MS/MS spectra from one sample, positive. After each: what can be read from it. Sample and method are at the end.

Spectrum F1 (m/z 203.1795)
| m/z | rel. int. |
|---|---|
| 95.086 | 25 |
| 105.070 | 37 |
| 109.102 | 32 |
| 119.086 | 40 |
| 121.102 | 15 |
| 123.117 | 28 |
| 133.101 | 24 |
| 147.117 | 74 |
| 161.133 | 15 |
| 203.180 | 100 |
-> Ion formula C15H23+; adduct and structure open. Observed at 582 s.
Peak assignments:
m/z 203.180 C15H23+ precursor
m/z 161.133 C12H17+ (C3H6 lost)
m/z 147.117 C11H15+ (C4H8 lost)
m/z 133.101 C10H13+ (C5H10 lost)
m/z 123.117 C9H15+ (C6H8 lost)
m/z 121.102 C9H13+ (C6H10 lost)
m/z 119.086 C9H11+ (C6H12 lost)
m/z 109.102 C8H13+ (C7H10 lost)
m/z 105.070 C8H9+ (C7H14 lost)
m/z 95.086 C7H11+ (C8H12 lost)

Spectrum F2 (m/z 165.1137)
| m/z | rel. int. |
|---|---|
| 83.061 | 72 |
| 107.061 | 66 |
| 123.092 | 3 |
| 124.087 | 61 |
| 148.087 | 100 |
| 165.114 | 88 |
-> Ion formula C8H13N4+; adduct and structure open. Observed at 585 s.
Peak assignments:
m/z 165.114 C8H13N4+ precursor
m/z 148.087 C8H10N3+ (NH3 lost)
m/z 124.087 C6H10N3+ (C2H3N lost)
m/z 107.061 C6H7N2+ (C2H6N2 lost)
m/z 83.061 C4H7N2+ (C4H6N2 lost)

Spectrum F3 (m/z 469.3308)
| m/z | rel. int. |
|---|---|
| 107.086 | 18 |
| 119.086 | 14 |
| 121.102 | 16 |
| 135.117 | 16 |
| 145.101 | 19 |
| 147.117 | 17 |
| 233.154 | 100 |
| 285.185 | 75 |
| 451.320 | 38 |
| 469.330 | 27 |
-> C30H45O4+; most likely C30H44O4 as [M+H]+. No structure assigned. Observed at 586 s.
Peak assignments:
m/z 469.330 C30H45O4+ precursor
m/z 451.320 C30H43O3+ (H2O lost)
m/z 285.185 C19H25O2+ (C11H20O2 lost)
m/z 233.154 C15H21O2+
m/z 147.117 C11H15+
m/z 145.101 C11H13+
m/z 135.117 C10H15+
m/z 121.102 C9H13+
m/z 119.086 C9H11+
m/z 107.086 C8H11+
Possible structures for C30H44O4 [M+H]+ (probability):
Ganoderic acid dm, CC(=CCCC(C)C1CCC2(C)C3=C(CCC12C)C1(C)CCC(=O)C(C)(C)C1CC3=O)C(=O)O 45%
not listed 55%

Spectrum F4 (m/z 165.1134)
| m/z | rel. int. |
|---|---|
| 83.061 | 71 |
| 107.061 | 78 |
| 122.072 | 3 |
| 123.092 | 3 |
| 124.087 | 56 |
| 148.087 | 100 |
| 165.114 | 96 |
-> Ion formula C8H13N4+; adduct and structure open. Observed at 590 s.
Peak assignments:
m/z 165.114 C8H13N4+ precursor
m/z 148.087 C8H10N3+ (NH3 lost)
m/z 124.087 C6H10N3+ (C2H3N lost)
m/z 107.061 C6H7N2+ (C2H6N2 lost)
m/z 83.061 C4H7N2+ (C4H6N2 lost)

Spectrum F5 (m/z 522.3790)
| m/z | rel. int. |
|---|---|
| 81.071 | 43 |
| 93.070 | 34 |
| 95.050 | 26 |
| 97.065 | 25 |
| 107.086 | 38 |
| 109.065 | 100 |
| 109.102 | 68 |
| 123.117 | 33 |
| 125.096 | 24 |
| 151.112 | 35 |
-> Ion formula probably C30H52NO6+. Observed at 592 s.
Peak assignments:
m/z 151.112 C10H15O+
m/z 125.096 C8H13O+
m/z 123.117 C9H15+
m/z 109.102 C8H13+
m/z 109.065 C7H9O+
m/z 107.086 C8H11+
m/z 97.065 C6H9O+
m/z 95.050 C6H7O+
m/z 93.070 C7H9+
m/z 81.071 C6H9+

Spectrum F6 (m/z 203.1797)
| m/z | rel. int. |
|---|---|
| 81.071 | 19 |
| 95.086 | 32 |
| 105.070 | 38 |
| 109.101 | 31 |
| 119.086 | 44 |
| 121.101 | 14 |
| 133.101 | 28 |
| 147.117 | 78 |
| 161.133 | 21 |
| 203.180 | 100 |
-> Ion formula C15H23+; adduct and structure open. Observed at 594 s.
Peak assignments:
m/z 203.180 C15H23+ precursor
m/z 161.133 C12H17+ (C3H6 lost)
m/z 147.117 C11H15+ (C4H8 lost)
m/z 133.101 C10H13+ (C5H10 lost)
m/z 121.101 C9H13+ (C6H10 lost)
m/z 119.086 C9H11+ (C6H12 lost)
m/z 109.101 C8H13+ (C7H10 lost)
m/z 105.070 C8H9+ (C7H14 lost)
m/z 95.086 C7H11+ (C8H12 lost)
m/z 81.071 C6H9+ (C9H14 lost)

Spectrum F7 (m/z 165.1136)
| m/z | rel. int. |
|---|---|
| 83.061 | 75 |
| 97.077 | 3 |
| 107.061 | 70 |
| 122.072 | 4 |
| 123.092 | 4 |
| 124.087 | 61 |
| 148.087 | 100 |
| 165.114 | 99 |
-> Ion formula C8H13N4+; adduct and structure open. Observed at 596 s.
Peak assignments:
m/z 165.114 C8H13N4+ precursor
m/z 148.087 C8H10N3+ (NH3 lost)
m/z 124.087 C6H10N3+ (C2H3N lost)
m/z 107.061 C6H7N2+ (C2H6N2 lost)
m/z 83.061 C4H7N2+ (C4H6N2 lost)

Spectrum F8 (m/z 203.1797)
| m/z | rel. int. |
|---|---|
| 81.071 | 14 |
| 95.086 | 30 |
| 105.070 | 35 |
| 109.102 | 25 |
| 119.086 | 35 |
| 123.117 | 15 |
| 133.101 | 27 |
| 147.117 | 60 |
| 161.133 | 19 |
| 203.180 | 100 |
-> Ion formula C15H23+; adduct and structure open. Observed at 599 s.
Peak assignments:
m/z 203.180 C15H23+ precursor
m/z 161.133 C12H17+ (C3H6 lost)
m/z 147.117 C11H15+ (C4H8 lost)
m/z 133.101 C10H13+ (C5H10 lost)
m/z 123.117 C9H15+ (C6H8 lost)
m/z 119.086 C9H11+ (C6H12 lost)
m/z 109.102 C8H13+ (C7H10 lost)
m/z 105.070 C8H9+ (C7H14 lost)
m/z 95.086 C7H11+ (C8H12 lost)
m/z 81.071 C6H9+ (C9H14 lost)

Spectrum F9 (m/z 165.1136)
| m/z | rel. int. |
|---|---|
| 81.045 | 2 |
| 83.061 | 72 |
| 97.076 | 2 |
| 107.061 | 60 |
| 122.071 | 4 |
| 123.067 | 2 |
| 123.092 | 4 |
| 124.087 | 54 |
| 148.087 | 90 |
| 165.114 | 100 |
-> Ion formula C8H13N4+; adduct and structure open. Observed at 601 s.
Peak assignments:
m/z 165.114 C8H13N4+ precursor
m/z 148.087 C8H10N3+ (NH3 lost)
m/z 124.087 C6H10N3+ (C2H3N lost)
m/z 123.092 C7H11N2+ (CH2N2 lost)
m/z 122.071 C6H8N3+ (C2H5N lost)
m/z 107.061 C6H7N2+ (C2H6N2 lost)
m/z 83.061 C4H7N2+ (C4H6N2 lost)

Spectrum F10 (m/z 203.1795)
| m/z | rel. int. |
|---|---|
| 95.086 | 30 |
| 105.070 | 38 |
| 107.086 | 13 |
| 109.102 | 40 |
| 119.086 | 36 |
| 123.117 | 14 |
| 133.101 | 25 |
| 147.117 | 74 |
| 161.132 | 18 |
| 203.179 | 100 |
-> Ion formula C15H23+; adduct and structure open. Observed at 604 s.
Peak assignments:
m/z 203.179 C15H23+ precursor
m/z 161.132 C12H17+ (C3H6 lost)
m/z 147.117 C11H15+ (C4H8 lost)
m/z 133.101 C10H13+ (C5H10 lost)
m/z 123.117 C9H15+ (C6H8 lost)
m/z 119.086 C9H11+ (C6H12 lost)
m/z 109.102 C8H13+ (C7H10 lost)
m/z 107.086 C8H11+ (C7H12 lost)
m/z 105.070 C8H9+ (C7H14 lost)
m/z 95.086 C7H11+ (C8H12 lost)

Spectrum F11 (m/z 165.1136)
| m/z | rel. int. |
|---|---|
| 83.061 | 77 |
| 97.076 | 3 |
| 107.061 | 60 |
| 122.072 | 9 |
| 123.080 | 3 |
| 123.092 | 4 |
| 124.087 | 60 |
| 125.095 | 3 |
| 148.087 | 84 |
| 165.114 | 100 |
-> Ion formula C8H13N4+; adduct and structure open. Observed at 606 s.
Peak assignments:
m/z 165.114 C8H13N4+ precursor
m/z 148.087 C8H10N3+ (NH3 lost)
m/z 124.087 C6H10N3+ (C2H3N lost)
m/z 123.092 C7H11N2+ (CH2N2 lost)
m/z 122.072 C6H8N3+ (C2H5N lost)
m/z 107.061 C6H7N2+ (C2H6N2 lost)
m/z 83.061 C4H7N2+ (C4H6N2 lost)

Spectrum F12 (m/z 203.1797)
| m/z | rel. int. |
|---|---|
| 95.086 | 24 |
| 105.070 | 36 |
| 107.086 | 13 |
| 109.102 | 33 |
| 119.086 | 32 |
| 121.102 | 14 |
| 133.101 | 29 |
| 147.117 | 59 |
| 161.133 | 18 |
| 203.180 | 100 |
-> Ion formula C15H23+; adduct and structure open. Observed at 609 s.
Peak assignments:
m/z 203.180 C15H23+ precursor
m/z 161.133 C12H17+ (C3H6 lost)
m/z 147.117 C11H15+ (C4H8 lost)
m/z 133.101 C10H13+ (C5H10 lost)
m/z 121.102 C9H13+ (C6H10 lost)
m/z 119.086 C9H11+ (C6H12 lost)
m/z 109.102 C8H13+ (C7H10 lost)
m/z 107.086 C8H11+ (C7H12 lost)
m/z 105.070 C8H9+ (C7H14 lost)
m/z 95.086 C7H11+ (C8H12 lost)

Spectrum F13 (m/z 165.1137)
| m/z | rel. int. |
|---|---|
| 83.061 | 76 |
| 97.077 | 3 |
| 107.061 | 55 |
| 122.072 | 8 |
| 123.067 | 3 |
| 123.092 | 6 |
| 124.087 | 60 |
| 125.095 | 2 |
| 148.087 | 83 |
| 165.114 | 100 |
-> Ion formula C8H13N4+; adduct and structure open. Observed at 611 s.
Peak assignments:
m/z 165.114 C8H13N4+ precursor
m/z 148.087 C8H10N3+ (NH3 lost)
m/z 124.087 C6H10N3+ (C2H3N lost)
m/z 123.092 C7H11N2+ (CH2N2 lost)
m/z 122.072 C6H8N3+ (C2H5N lost)
m/z 107.061 C6H7N2+ (C2H6N2 lost)
m/z 97.077 C5H9N2+ (C3H4N2 lost)
m/z 83.061 C4H7N2+ (C4H6N2 lost)

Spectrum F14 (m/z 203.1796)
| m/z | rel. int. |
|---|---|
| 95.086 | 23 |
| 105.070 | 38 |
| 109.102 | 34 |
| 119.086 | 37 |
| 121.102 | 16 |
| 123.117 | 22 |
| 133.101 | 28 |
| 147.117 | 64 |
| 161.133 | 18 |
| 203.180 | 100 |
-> Ion formula C15H23+; adduct and structure open. Observed at 615 s.
Peak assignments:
m/z 203.180 C15H23+ precursor
m/z 161.133 C12H17+ (C3H6 lost)
m/z 147.117 C11H15+ (C4H8 lost)
m/z 133.101 C10H13+ (C5H10 lost)
m/z 123.117 C9H15+ (C6H8 lost)
m/z 121.102 C9H13+ (C6H10 lost)
m/z 119.086 C9H11+ (C6H12 lost)
m/z 109.102 C8H13+ (C7H10 lost)
m/z 105.070 C8H9+ (C7H14 lost)
m/z 95.086 C7H11+ (C8H12 lost)

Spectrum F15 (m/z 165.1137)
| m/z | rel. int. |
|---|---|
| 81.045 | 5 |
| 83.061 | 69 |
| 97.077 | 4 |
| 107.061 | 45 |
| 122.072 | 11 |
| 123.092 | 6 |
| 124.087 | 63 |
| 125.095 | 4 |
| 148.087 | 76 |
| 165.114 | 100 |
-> Ion formula C8H13N4+; adduct and structure open. Observed at 617 s.
Peak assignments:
m/z 165.114 C8H13N4+ precursor
m/z 148.087 C8H10N3+ (NH3 lost)
m/z 124.087 C6H10N3+ (C2H3N lost)
m/z 123.092 C7H11N2+ (CH2N2 lost)
m/z 122.072 C6H8N3+ (C2H5N lost)
m/z 107.061 C6H7N2+ (C2H6N2 lost)
m/z 97.077 C5H9N2+ (C3H4N2 lost)
m/z 83.061 C4H7N2+ (C4H6N2 lost)
m/z 81.045 C4H5N2+ (C4H8N2 lost)

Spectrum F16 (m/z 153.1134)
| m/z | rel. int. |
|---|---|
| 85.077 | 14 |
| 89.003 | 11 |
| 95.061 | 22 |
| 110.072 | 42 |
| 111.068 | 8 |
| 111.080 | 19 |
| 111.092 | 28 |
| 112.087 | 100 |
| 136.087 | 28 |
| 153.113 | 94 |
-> Ion formula C7H13N4+; adduct and structure open. Observed at 617 s.
Peak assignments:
m/z 153.113 C7H13N4+ precursor
m/z 136.087 C7H10N3+ (NH3 lost)
m/z 112.087 C5H10N3+ (C2H3N lost)
m/z 111.092 C6H11N2+ (CH2N2 lost)
m/z 111.068 C4H7N4+ (C3H6 lost)
m/z 110.072 C5H8N3+ (C2H5N lost)
m/z 95.061 C5H7N2+ (C2H6N2 lost)
m/z 85.077 C4H9N2+ (C3H4N2 lost)

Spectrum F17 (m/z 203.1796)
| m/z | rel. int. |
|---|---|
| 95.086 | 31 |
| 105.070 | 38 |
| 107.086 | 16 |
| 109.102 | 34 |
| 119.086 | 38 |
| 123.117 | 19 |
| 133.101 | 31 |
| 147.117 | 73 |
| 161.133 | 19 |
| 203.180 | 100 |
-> Ion formula C15H23+; adduct and structure open. Observed at 620 s.
Peak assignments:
m/z 203.180 C15H23+ precursor
m/z 161.133 C12H17+ (C3H6 lost)
m/z 147.117 C11H15+ (C4H8 lost)
m/z 133.101 C10H13+ (C5H10 lost)
m/z 123.117 C9H15+ (C6H8 lost)
m/z 119.086 C9H11+ (C6H12 lost)
m/z 109.102 C8H13+ (C7H10 lost)
m/z 107.086 C8H11+ (C7H12 lost)
m/z 105.070 C8H9+ (C7H14 lost)
m/z 95.086 C7H11+ (C8H12 lost)

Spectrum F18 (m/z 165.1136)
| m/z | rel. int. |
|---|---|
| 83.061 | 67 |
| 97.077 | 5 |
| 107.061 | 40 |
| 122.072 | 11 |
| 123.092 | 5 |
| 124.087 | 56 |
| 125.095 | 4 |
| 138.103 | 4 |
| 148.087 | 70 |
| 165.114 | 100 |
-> Ion formula C8H13N4+; adduct and structure open. Observed at 622 s.
Peak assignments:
m/z 165.114 C8H13N4+ precursor
m/z 148.087 C8H10N3+ (NH3 lost)
m/z 138.103 C7H12N3+ (HCN lost)
m/z 124.087 C6H10N3+ (C2H3N lost)
m/z 123.092 C7H11N2+ (CH2N2 lost)
m/z 122.072 C6H8N3+ (C2H5N lost)
m/z 107.061 C6H7N2+ (C2H6N2 lost)
m/z 97.077 C5H9N2+ (C3H4N2 lost)
m/z 83.061 C4H7N2+ (C4H6N2 lost)

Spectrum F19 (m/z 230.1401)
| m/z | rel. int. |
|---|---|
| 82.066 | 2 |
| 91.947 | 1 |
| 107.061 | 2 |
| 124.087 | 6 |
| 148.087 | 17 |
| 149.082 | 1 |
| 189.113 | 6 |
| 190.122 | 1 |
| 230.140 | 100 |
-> Ion formula C12H16N5+; adduct and structure open. Likely class: Diazines. Observed at 623 s.
Peak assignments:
m/z 230.140 C12H16N5+ precursor
m/z 189.113 C10H13N4+ (C2H3N lost)
m/z 149.082 C7H9N4+ (C5H7N lost)
m/z 148.087 C8H10N3+ (C4H6N2 lost)
m/z 124.087 C6H10N3+ (C6H6N2 lost)
m/z 107.061 C6H7N2+ (C6H9N3 lost)
m/z 82.066 C5H8N+ (C7H8N4 lost)

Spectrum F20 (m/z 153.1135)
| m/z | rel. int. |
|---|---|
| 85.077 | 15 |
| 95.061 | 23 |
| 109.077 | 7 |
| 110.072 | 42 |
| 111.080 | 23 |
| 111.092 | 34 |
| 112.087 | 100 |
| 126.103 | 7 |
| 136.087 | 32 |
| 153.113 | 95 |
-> Ion formula C7H13N4+; adduct and structure open. Observed at 624 s.
Peak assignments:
m/z 153.113 C7H13N4+ precursor
m/z 136.087 C7H10N3+ (NH3 lost)
m/z 126.103 C6H12N3+ (HCN lost)
m/z 112.087 C5H10N3+ (C2H3N lost)
m/z 111.092 C6H11N2+ (CH2N2 lost)
m/z 110.072 C5H8N3+ (C2H5N lost)
m/z 109.077 C6H9N2+ (CH4N2 lost)
m/z 95.061 C5H7N2+ (C2H6N2 lost)
m/z 85.077 C4H9N2+ (C3H4N2 lost)

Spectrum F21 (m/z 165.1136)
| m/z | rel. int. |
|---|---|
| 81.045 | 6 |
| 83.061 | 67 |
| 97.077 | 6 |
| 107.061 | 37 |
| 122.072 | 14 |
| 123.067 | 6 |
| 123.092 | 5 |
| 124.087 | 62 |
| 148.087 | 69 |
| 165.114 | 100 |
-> Ion formula C8H13N4+; adduct and structure open. Observed at 627 s.
Peak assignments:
m/z 165.114 C8H13N4+ precursor
m/z 148.087 C8H10N3+ (NH3 lost)
m/z 124.087 C6H10N3+ (C2H3N lost)
m/z 123.092 C7H11N2+ (CH2N2 lost)
m/z 123.067 C5H7N4+ (C3H6 lost)
m/z 122.072 C6H8N3+ (C2H5N lost)
m/z 107.061 C6H7N2+ (C2H6N2 lost)
m/z 97.077 C5H9N2+ (C3H4N2 lost)
m/z 83.061 C4H7N2+ (C4H6N2 lost)
m/z 81.045 C4H5N2+ (C4H8N2 lost)

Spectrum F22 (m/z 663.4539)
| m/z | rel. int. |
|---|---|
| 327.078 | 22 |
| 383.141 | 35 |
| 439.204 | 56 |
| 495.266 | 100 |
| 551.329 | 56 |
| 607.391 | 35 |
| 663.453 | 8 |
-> [M+H]+, C42H63O4P, CC(C)(C)c1ccc(OP(=O)(Oc2ccc(C(C)(C)C)cc2C(C)(C)C)Oc2ccc(C(C)(C)C)cc2C(C)(C)C)c(C(C)(C)C)c1, Tris(2,4-di-tert-butylphenyl)phosphate [level 2]. Class: Organic phosphoric acids and derivatives. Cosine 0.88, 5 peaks. Observed at 627 s.
Peak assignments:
m/z 663.453 C42H64O4P+ precursor
m/z 607.391 C38H56O4P+ (C4H8 lost)
m/z 551.329 C34H48O4P+ (C8H16 lost)
m/z 495.266 C30H40O4P+ (C12H24 lost)
m/z 439.204 C26H32O4P+
m/z 383.141 C22H24O4P+

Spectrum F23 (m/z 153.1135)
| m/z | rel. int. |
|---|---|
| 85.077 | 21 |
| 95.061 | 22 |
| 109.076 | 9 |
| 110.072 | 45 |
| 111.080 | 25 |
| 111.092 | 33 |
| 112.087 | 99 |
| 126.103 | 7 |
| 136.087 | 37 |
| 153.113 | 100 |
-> Ion formula C7H13N4+; adduct and structure open. Observed at 629 s.
Peak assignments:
m/z 153.113 C7H13N4+ precursor
m/z 136.087 C7H10N3+ (NH3 lost)
m/z 126.103 C6H12N3+ (HCN lost)
m/z 112.087 C5H10N3+ (C2H3N lost)
m/z 111.092 C6H11N2+ (CH2N2 lost)
m/z 110.072 C5H8N3+ (C2H5N lost)
m/z 109.076 C6H9N2+ (CH4N2 lost)
m/z 95.061 C5H7N2+ (C2H6N2 lost)
m/z 85.077 C4H9N2+ (C3H4N2 lost)

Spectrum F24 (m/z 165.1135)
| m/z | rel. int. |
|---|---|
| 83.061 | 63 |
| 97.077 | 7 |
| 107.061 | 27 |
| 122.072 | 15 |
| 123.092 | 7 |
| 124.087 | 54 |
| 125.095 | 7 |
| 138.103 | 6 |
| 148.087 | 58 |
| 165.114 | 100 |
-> Ion formula C8H13N4+; adduct and structure open. Observed at 632 s.
Peak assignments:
m/z 165.114 C8H13N4+ precursor
m/z 148.087 C8H10N3+ (NH3 lost)
m/z 138.103 C7H12N3+ (HCN lost)
m/z 124.087 C6H10N3+ (C2H3N lost)
m/z 123.092 C7H11N2+ (CH2N2 lost)
m/z 122.072 C6H8N3+ (C2H5N lost)
m/z 107.061 C6H7N2+ (C2H6N2 lost)
m/z 97.077 C5H9N2+ (C3H4N2 lost)
m/z 83.061 C4H7N2+ (C4H6N2 lost)

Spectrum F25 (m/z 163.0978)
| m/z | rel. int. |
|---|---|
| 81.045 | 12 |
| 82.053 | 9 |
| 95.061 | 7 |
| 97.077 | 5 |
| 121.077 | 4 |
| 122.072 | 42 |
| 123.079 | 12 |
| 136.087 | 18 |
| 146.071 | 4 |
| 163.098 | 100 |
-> Ion formula C8H11N4+; adduct and structure open. Observed at 632 s.
Peak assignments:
m/z 163.098 C8H11N4+ precursor
m/z 146.071 C8H8N3+ (NH3 lost)
m/z 136.087 C7H10N3+ (HCN lost)
m/z 123.079 C6H9N3+•
m/z 122.072 C6H8N3+ (C2H3N lost)
m/z 121.077 C7H9N2+ (CH2N2 lost)
m/z 97.077 C5H9N2+ (C3H2N2 lost)
m/z 95.061 C5H7N2+ (C3H4N2 lost)
m/z 81.045 C4H5N2+ (C4H6N2 lost)

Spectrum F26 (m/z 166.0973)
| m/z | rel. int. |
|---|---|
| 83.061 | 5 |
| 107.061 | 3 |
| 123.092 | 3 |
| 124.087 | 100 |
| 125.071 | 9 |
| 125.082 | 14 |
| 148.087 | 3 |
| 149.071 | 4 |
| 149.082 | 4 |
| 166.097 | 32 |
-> C8H12N3O+; most likely C8H11N3O as [M+H]+. No structure assigned. Observed at 632 s.
Peak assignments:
m/z 166.097 C8H12N3O+ precursor
m/z 125.071 C6H9N2O+ (C2H3N lost)
m/z 124.087 C6H10N3+ (C2H2O lost)
m/z 83.061 C4H7N2+ (C4H5NO lost)
Possible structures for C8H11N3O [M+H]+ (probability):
N-(2,5-dimethylpyrimidin-4-yl)acetamide, CC(=O)Nc1nc(C)ncc1C (in silico) 9%
CC(=O)Nc1cnc(C)nc1C (in silico) 4%
CC(=O)Nc1nc(C)cnc1C (in silico) 4%
not listed 83%

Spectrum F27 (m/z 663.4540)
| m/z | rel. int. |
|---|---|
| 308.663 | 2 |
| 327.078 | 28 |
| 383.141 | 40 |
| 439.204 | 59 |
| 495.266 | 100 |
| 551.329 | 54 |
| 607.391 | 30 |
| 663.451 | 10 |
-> [M+H]+ of Tris(2,4-di-tert-butylphenyl)phosphate (C42H63O4P); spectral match. CC(C)(C)c1ccc(OP(=O)(Oc2ccc(C(C)(C)C)cc2C(C)(C)C)Oc2ccc(C(C)(C)C)cc2C(C)(C)C)c(C(C)(C)C)c1. Compound class: Organic acids and derivatives / Organic phosphoric acids and derivatives. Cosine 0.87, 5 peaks. Observed at 632 s.
Peak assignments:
m/z 663.451 C42H64O4P+ precursor
m/z 607.391 C38H56O4P+ (C4H8 lost)
m/z 551.329 C34H48O4P+ (C8H16 lost)
m/z 495.266 C30H40O4P+ (C12H24 lost)
m/z 439.204 C26H32O4P+
m/z 383.141 C22H24O4P+

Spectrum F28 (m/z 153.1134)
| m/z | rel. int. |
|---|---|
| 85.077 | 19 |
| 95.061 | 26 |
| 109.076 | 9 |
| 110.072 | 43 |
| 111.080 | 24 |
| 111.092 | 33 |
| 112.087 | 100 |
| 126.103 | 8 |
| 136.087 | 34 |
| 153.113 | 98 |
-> Ion formula C7H13N4+; adduct and structure open. Observed at 634 s.
Peak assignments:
m/z 153.113 C7H13N4+ precursor
m/z 136.087 C7H10N3+ (NH3 lost)
m/z 126.103 C6H12N3+ (HCN lost)
m/z 112.087 C5H10N3+ (C2H3N lost)
m/z 111.092 C6H11N2+ (CH2N2 lost)
m/z 110.072 C5H8N3+ (C2H5N lost)
m/z 109.076 C6H9N2+ (CH4N2 lost)
m/z 95.061 C5H7N2+ (C2H6N2 lost)
m/z 85.077 C4H9N2+ (C3H4N2 lost)

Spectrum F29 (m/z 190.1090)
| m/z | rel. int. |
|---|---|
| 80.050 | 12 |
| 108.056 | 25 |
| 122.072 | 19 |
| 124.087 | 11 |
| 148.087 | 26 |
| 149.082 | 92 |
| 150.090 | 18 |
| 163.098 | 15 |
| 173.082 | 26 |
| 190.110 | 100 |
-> Ion formula C9H12N5+; adduct and structure open. Observed at 636 s.
Peak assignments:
m/z 190.110 C9H12N5+ precursor
m/z 173.082 C9H9N4+ (NH3 lost)
m/z 163.098 C8H11N4+ (HCN lost)
m/z 150.090 C7H10N4+•
m/z 149.082 C7H9N4+ (C2H3N lost)
m/z 148.087 C8H10N3+ (CH2N2 lost)
m/z 124.087 C6H10N3+ (C3H2N2 lost)
m/z 122.072 C6H8N3+ (C3H4N2 lost)
m/z 108.056 C5H6N3+ (C4H6N2 lost)
m/z 80.050 C5H6N+ (C4H6N4 lost)

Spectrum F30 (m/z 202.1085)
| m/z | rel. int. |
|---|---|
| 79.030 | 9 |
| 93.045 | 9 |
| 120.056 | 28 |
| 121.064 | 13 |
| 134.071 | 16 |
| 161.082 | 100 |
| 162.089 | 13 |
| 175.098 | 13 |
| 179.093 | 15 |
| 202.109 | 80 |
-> Ion formula C10H12N5+; adduct and structure open. Observed at 636 s.
Peak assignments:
m/z 202.109 C10H12N5+ precursor
m/z 175.098 C9H11N4+ (HCN lost)
m/z 162.089 C8H10N4+•
m/z 161.082 C8H9N4+ (C2H3N lost)
m/z 134.071 C7H8N3+ (C3H4N2 lost)
m/z 121.064 C6H7N3+•
m/z 120.056 C6H6N3+ (C4H6N2 lost)
m/z 93.045 C5H5N2+ (C5H7N3 lost)
m/z 79.030 C4H3N2+ (C6H9N3 lost)

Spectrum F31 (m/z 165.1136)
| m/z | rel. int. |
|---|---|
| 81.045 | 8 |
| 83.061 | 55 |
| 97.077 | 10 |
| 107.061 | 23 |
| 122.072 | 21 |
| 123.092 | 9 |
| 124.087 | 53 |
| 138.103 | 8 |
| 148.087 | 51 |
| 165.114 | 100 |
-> Ion formula C8H13N4+; adduct and structure open. Observed at 637 s.
Peak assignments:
m/z 165.114 C8H13N4+ precursor
m/z 148.087 C8H10N3+ (NH3 lost)
m/z 138.103 C7H12N3+ (HCN lost)
m/z 124.087 C6H10N3+ (C2H3N lost)
m/z 123.092 C7H11N2+ (CH2N2 lost)
m/z 122.072 C6H8N3+ (C2H5N lost)
m/z 107.061 C6H7N2+ (C2H6N2 lost)
m/z 97.077 C5H9N2+ (C3H4N2 lost)
m/z 83.061 C4H7N2+ (C4H6N2 lost)
m/z 81.045 C4H5N2+ (C4H8N2 lost)

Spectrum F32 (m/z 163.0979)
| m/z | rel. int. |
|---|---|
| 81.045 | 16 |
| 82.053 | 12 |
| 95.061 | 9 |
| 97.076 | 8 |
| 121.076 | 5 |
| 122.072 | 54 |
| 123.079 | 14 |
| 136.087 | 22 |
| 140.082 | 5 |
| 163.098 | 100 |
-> Ion formula C8H11N4+; adduct and structure open. Observed at 637 s.
Peak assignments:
m/z 163.098 C8H11N4+ precursor
m/z 136.087 C7H10N3+ (HCN lost)
m/z 123.079 C6H9N3+•
m/z 122.072 C6H8N3+ (C2H3N lost)
m/z 121.076 C7H9N2+ (CH2N2 lost)
m/z 97.076 C5H9N2+ (C3H2N2 lost)
m/z 95.061 C5H7N2+ (C3H4N2 lost)
m/z 81.045 C4H5N2+ (C4H6N2 lost)

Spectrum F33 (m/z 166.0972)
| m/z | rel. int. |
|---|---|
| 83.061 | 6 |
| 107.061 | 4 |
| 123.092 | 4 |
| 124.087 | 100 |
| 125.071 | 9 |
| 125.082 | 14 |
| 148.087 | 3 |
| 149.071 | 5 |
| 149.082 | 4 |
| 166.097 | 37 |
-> C8H12N3O+; most likely C8H11N3O as [M+H]+. No structure assigned. Observed at 638 s.
Peak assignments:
m/z 166.097 C8H12N3O+ precursor
m/z 149.071 C8H9N2O+ (NH3 lost)
m/z 125.071 C6H9N2O+ (C2H3N lost)
m/z 124.087 C6H10N3+ (C2H2O lost)
m/z 123.092 C7H11N2+ (HNCO lost)
m/z 83.061 C4H7N2+ (C4H5NO lost)
Possible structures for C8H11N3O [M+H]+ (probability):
N-(2,5-dimethylpyrimidin-4-yl)acetamide, CC(=O)Nc1nc(C)ncc1C (in silico) 9%
CC(=O)Nc1cnc(C)nc1C (in silico) 4%
CC(=O)Nc1nc(C)cnc1C (in silico) 4%
not listed 83%

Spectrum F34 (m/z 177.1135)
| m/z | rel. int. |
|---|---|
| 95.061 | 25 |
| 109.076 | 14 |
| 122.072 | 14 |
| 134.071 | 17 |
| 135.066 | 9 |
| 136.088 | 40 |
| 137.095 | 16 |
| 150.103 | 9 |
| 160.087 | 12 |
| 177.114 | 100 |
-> Ion formula C9H13N4+; adduct and structure open. Observed at 638 s.
Peak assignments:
m/z 177.114 C9H13N4+ precursor
m/z 160.087 C9H10N3+ (NH3 lost)
m/z 150.103 C8H12N3+ (HCN lost)
m/z 137.095 C7H11N3+•
m/z 136.088 C7H10N3+ (C2H3N lost)
m/z 135.066 C6H7N4+ (C3H6 lost)
m/z 134.071 C7H8N3+ (C2H5N lost)
m/z 122.072 C6H8N3+ (C3H5N lost)
m/z 109.076 C6H9N2+ (C3H4N2 lost)
m/z 95.061 C5H7N2+ (C4H6N2 lost)

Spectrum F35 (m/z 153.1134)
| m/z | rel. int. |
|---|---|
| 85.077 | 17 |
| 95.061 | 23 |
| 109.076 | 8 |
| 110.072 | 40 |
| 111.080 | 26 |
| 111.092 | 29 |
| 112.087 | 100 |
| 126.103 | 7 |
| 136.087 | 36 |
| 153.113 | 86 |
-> Ion formula C7H13N4+; adduct and structure open. Observed at 639 s.
Peak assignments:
m/z 153.113 C7H13N4+ precursor
m/z 136.087 C7H10N3+ (NH3 lost)
m/z 126.103 C6H12N3+ (HCN lost)
m/z 112.087 C5H10N3+ (C2H3N lost)
m/z 111.092 C6H11N2+ (CH2N2 lost)
m/z 110.072 C5H8N3+ (C2H5N lost)
m/z 109.076 C6H9N2+ (CH4N2 lost)
m/z 95.061 C5H7N2+ (C2H6N2 lost)
m/z 85.077 C4H9N2+ (C3H4N2 lost)

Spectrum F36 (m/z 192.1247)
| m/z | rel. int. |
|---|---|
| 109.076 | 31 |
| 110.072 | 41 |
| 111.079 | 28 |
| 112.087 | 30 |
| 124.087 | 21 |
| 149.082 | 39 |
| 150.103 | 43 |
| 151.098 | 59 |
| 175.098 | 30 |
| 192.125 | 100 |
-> Ion formula C9H14N5+; adduct and structure open. Observed at 641 s.
Peak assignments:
m/z 192.125 C9H14N5+ precursor
m/z 175.098 C9H11N4+ (NH3 lost)
m/z 151.098 C7H11N4+ (C2H3N lost)
m/z 150.103 C8H12N3+ (CH2N2 lost)
m/z 149.082 C7H9N4+ (C2H5N lost)
m/z 124.087 C6H10N3+ (C3H4N2 lost)
m/z 112.087 C5H10N3+ (C4H4N2 lost)
m/z 110.072 C5H8N3+ (C4H6N2 lost)
m/z 109.076 C6H9N2+ (C3H5N3 lost)

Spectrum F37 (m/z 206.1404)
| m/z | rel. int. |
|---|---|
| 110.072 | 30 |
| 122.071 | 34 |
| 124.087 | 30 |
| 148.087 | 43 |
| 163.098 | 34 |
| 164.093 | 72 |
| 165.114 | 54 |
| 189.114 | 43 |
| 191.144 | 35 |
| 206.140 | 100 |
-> Ion formula C10H16N5+; adduct and structure open. Observed at 641 s.
Peak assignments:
m/z 206.140 C10H16N5+ precursor
m/z 189.114 C10H13N4+ (NH3 lost)
m/z 165.114 C8H13N4+ (C2H3N lost)
m/z 164.093 C7H10N5+ (C3H6 lost)
m/z 163.098 C8H11N4+ (C2H5N lost)
m/z 148.087 C8H10N3+ (C2H6N2 lost)
m/z 124.087 C6H10N3+ (C4H6N2 lost)
m/z 122.071 C6H8N3+ (C4H8N2 lost)
m/z 110.072 C5H8N3+ (C5H8N2 lost)

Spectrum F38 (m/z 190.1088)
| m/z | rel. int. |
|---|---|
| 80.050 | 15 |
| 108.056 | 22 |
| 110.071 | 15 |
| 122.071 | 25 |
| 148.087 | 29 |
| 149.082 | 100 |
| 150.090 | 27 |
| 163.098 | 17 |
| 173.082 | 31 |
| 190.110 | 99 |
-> Ion formula C9H12N5+; adduct and structure open. Observed at 642 s.
Peak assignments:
m/z 190.110 C9H12N5+ precursor
m/z 173.082 C9H9N4+ (NH3 lost)
m/z 163.098 C8H11N4+ (HCN lost)
m/z 150.090 C7H10N4+•
m/z 149.082 C7H9N4+ (C2H3N lost)
m/z 148.087 C8H10N3+ (CH2N2 lost)
m/z 122.071 C6H8N3+ (C3H4N2 lost)
m/z 110.071 C5H8N3+ (C4H4N2 lost)
m/z 108.056 C5H6N3+ (C4H6N2 lost)
m/z 80.050 C5H6N+ (C4H6N4 lost)

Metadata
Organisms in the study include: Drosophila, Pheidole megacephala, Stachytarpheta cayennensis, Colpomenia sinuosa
MS platform: Q Exactive
Run details: method: C18 reverse phase, positive mode, Q Exactive; latitude and longitude as deposited: 21.64 N, 158.06 W; extract: methanol-water (7:3)
Data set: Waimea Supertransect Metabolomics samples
